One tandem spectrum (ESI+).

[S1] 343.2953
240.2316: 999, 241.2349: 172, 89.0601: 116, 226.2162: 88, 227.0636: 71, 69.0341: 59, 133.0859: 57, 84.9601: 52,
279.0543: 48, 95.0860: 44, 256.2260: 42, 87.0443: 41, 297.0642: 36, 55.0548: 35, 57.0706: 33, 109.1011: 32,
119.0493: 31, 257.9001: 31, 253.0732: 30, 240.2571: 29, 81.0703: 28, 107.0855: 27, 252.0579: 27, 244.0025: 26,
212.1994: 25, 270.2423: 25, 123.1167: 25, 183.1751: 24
The ion is C19H39N2O3+. Likely class: Carboxylic acids and derivatives. RT 39.2 min.
Fragment ions: 69.0341 C4H5O+ | 87.0443 C4H7O2+ | 95.0860 C7H11+ | 226.2162 C14H28NO+ | 240.2316 C15H30NO+

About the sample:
Organism: Nelumbo nucifera
Instrument: Q Exactive
Study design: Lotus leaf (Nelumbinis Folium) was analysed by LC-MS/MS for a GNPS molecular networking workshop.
Sample metadata: material: leaf; method: Q Exactive
Data set: Workshop molecular network
